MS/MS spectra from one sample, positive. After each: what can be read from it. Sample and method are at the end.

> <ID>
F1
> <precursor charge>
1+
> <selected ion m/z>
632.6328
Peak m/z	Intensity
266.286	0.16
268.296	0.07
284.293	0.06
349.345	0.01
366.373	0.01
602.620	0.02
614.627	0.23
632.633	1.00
Ion formula C42H82NO2+; adduct and structure open. Estimated probability 1.00. RT 516 s.
Assigned peaks: 266.286: C18H36N+; 366.373: C24H48NO+; 602.620: C41H80NO+; 614.627: C42H80NO+; 632.633: precursor
Ranked candidates for C42H81NO2 [M+H]+: N-[(E,2S,3R)-3-hydroxyoctadec-4-en-2-yl]tetracos-15-enamide, CCCCCCCCC=CCCCCCCCCCCCCCC(=O)NC(C)C(O)C=CCCCCCCCCCCCCC, p=30%; CCCCCCCCC=CCCCCCCCCCCCCCC(=O)NCCC(O)C=CCCCCCCCCCCCCC (in silico), p=3%; N-[(E,2R)-1-hydroxyoctadec-4-en-2-yl]tetracos-15-enamide, CCCCCCCCC=CCCCCCCCCCCCCCC(=O)NC(CO)CC=CCCCCCCCCCCCCC, p=3%; not listed, p=64%

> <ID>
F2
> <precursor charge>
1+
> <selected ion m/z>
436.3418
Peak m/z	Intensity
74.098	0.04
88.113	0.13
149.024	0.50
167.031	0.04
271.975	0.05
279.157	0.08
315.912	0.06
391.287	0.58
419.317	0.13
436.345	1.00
Ion formula C26H46NO4+; adduct and structure open. Class: Benzene and substituted derivatives. Estimated probability 1.00. RT 785 s.
Assigned peaks: 149.024: C8H5O3+; 391.287: C24H39O4+; 419.317: C26H43O4+; 436.345: precursor

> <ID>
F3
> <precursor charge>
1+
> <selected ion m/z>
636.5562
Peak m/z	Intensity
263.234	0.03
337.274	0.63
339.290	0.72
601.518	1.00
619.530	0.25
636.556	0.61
[M+NH4]+ of DG 18:1_18:2, C39H70O5 (rule-based lipid annotation). RT 457 s.
Assigned peaks: 337.274: C21H37O3+; 339.290: C21H39O3+; 601.518: C39H69O4+; 619.530: C39H71O5+; 636.556: precursor

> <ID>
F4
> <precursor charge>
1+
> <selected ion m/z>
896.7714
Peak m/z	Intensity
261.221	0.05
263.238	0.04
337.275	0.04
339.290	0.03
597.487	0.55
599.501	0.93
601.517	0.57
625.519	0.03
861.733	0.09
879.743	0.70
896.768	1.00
Lipid: TG 54:6 (C57H98O6, [M+NH4]+). RT 601 s.
Assigned peaks: 261.221: C18H29O+; 263.238: C18H31O+; 337.275: C21H37O3+; 597.487: C39H65O4+; 599.501: C39H67O4+; 601.517: C39H69O4+; 861.733: C57H97O5+; 879.743: C57H99O6+; 896.768: precursor

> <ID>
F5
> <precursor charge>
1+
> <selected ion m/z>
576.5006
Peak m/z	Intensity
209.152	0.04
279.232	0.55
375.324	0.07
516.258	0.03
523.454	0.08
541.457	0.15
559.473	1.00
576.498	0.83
Likely formula C36H62O4 ([M+NH4]+, ion C36H66NO4+). Class: Fatty Acyls. Estimated probability 0.97. RT 253 s.
Assigned peaks: 279.232: C18H31O2+; 375.324: C25H43O2+; 523.454: C36H59O2+; 559.473: C36H63O4+; 576.498: precursor

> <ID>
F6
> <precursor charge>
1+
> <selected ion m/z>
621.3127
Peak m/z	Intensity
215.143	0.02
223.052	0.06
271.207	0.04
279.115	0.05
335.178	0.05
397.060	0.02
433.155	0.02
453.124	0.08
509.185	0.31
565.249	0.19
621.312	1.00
Likely formula C33H50O7P2 ([M+H]+, ion C33H51O7P2+). Class: Benzene and substituted derivatives. Estimated probability 0.94. RT 288 s.
Assigned peaks: 215.143: C15H19O+; 223.052: C11H12O3P+; 271.207: C19H27O+; 397.060: C17H19O7P2+; 433.155: C19H31O7P2+; 453.124: C21H27O7P2+; 509.185: C25H35O7P2+; 565.249: C29H43O7P2+; 621.312: precursor
Ranked candidates for C33H50O7P2 [M+H]+: CC(C)(C)c1ccc(OP2OCC3(CO2)COP(=O)(Oc2ccc(C(C)(C)C)cc2C(C)(C)C)OC3)c(C(C)(C)C)c1, p=30%; CC(C)(C)c1ccc(OP2(=O)OCC3(CO2)COP(=O)(c2ccc(C(C)(C)C)cc2C(C)(C)C)OC3)c(C(C)(C)C)c1 (in silico), p=4%; not listed, p=66%

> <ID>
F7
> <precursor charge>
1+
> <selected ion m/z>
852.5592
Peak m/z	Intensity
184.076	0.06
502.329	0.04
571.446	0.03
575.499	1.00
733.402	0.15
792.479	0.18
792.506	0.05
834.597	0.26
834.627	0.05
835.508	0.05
Lipid: PI 34:2 (C43H79O13P, [M+NH4]+). RT 327 s.
Assigned peaks: 502.329: C26H49NO6P+; 792.479: C40H73O13P+•; 792.506: C40H75NO12P+

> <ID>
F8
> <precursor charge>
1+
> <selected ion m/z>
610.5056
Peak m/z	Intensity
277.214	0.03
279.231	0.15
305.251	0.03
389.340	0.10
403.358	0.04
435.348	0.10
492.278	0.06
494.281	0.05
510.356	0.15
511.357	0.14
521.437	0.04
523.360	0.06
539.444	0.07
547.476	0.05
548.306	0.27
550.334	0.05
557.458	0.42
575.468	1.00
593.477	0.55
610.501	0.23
Likely formula C36H64O6 ([M+NH4]+, ion C36H68NO6+). Estimated probability 0.96. RT 116 s.
Assigned peaks: 279.231: C18H31O2+; 389.340: C26H45O2+; 403.358: C27H47O2+; 435.348: C27H47O4+; 539.444: C36H59O3+; 547.476: C35H63O4+; 557.458: C36H61O4+; 575.468: C36H63O5+; 593.477: C36H65O6+; 610.501: precursor

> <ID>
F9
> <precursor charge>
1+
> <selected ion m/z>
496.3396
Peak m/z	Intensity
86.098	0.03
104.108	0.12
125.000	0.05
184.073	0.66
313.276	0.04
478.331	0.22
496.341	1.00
Lipid: LPC 16:0 (C24H50NO7P, [M+H]+). The spectrum gives chain length, not branching or attachment site. RT 90 s.
Assigned peaks: 104.108: C5H14NO+; 125.000: C2H6O4P+; 184.073: C5H15NO4P+; 313.276: C19H37O3+; 478.331: C24H49NO6P+; 496.341: precursor

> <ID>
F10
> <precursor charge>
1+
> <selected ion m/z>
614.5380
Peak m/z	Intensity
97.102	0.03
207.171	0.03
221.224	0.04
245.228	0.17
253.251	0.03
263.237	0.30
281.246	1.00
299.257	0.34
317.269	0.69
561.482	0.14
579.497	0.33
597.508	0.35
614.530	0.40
Likely formula C36H68O6 ([M+NH4]+, ion C36H72NO6+). Estimated probability 0.90. RT 178 s.
Assigned peaks: 245.228: C18H29+; 263.237: C18H31O+; 281.246: C18H33O2+; 299.257: C18H35O3+; 317.269: C18H37O4+; 579.497: C36H67O5+; 597.508: C36H69O6+; 614.530: precursor

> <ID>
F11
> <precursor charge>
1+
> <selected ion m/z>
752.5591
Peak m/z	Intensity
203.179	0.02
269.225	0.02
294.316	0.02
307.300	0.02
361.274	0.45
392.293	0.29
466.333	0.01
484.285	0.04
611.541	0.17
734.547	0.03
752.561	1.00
Lipid PE O-38:5 (C43H78NO7P, [M+H]+); chains and positions are not fixed. Estimated probability 0.99. RT 434 s.
Assigned peaks: 203.179: C15H23+; 294.316: C20H40N+; 307.300: C21H39O+; 361.274: C23H37O3+; 484.285: C25H43NO6P+; 611.541: C41H71O3+; 734.547: C43H77NO6P+; 752.561: precursor

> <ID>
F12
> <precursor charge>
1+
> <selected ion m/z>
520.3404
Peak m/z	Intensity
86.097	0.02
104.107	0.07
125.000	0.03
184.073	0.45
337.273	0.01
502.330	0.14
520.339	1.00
LPC 18:2, C26H50NO7P, [M+H]+; lysophosphatidylcholine by its class-specific fragments. Double-bond position and branching are not determined. RT 74 s.
Assigned peaks: 104.107: C5H14NO+; 125.000: C2H6O4P+; 184.073: C5H15NO4P+; 502.330: C26H49NO6P+; 520.339: precursor

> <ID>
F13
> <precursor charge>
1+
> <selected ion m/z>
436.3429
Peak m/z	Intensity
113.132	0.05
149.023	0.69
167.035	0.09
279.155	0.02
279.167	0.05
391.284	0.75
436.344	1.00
Likely formula C26H42O4 ([M+NH4]+, ion C26H46NO4+). Class: Benzene and substituted derivatives. Estimated probability 0.94. RT 218 s.
Assigned peaks: 113.132: C8H17+; 149.023: C8H5O3+; 167.035: C8H7O4+; 391.284: C24H39O4+; 436.344: precursor

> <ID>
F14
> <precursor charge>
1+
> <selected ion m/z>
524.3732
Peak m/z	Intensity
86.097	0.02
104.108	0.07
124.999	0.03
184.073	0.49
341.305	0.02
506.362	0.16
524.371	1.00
LPC 18:0, C26H54NO7P, [M+H]+; lysophosphatidylcholine by its class-specific fragments. The spectrum gives chain length, not branching or attachment site. RT 133 s.
Assigned peaks: 104.108: C5H14NO+; 124.999: C2H6O4P+; 184.073: C5H15NO4P+; 341.305: C21H41O3+; 506.362: C26H53NO6P+; 524.371: precursor

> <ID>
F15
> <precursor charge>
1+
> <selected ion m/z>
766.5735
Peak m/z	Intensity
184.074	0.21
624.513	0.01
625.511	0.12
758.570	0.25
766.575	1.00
[M+H]+ of PC O-36:5, C44H80NO7P (rule-based lipid annotation). RT 369 s.
Assigned peaks: 184.074: C5H15NO4P+; 624.513: C37H71NO4P+; 766.575: precursor

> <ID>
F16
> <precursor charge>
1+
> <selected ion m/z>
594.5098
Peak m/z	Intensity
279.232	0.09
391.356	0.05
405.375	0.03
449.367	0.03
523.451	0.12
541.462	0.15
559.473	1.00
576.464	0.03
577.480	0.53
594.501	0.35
Likely formula C36H64O5 ([M+NH4]+, ion C36H68NO5+). Estimated probability 0.86. RT 170 s.
Assigned peaks: 279.232: C18H31O2+; 391.356: C26H47O2+; 523.451: C36H59O2+; 541.462: C36H61O3+; 559.473: C36H63O4+; 577.480: C36H65O5+

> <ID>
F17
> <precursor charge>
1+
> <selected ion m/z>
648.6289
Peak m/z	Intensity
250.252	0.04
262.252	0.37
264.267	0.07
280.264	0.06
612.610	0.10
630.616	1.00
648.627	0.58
Likely formula C42H81NO3 ([M+H]+, ion C42H82NO3+). Class: Sphingolipids. Estimated probability 0.99. RT 516 s.
Assigned peaks: 250.252: C17H32N+; 262.252: C18H32N+; 280.264: C18H34NO+; 612.610: C42H78NO+; 630.616: C42H80NO2+; 648.627: precursor

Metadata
Run type: pooled QC
Method: positive ion mode
Project: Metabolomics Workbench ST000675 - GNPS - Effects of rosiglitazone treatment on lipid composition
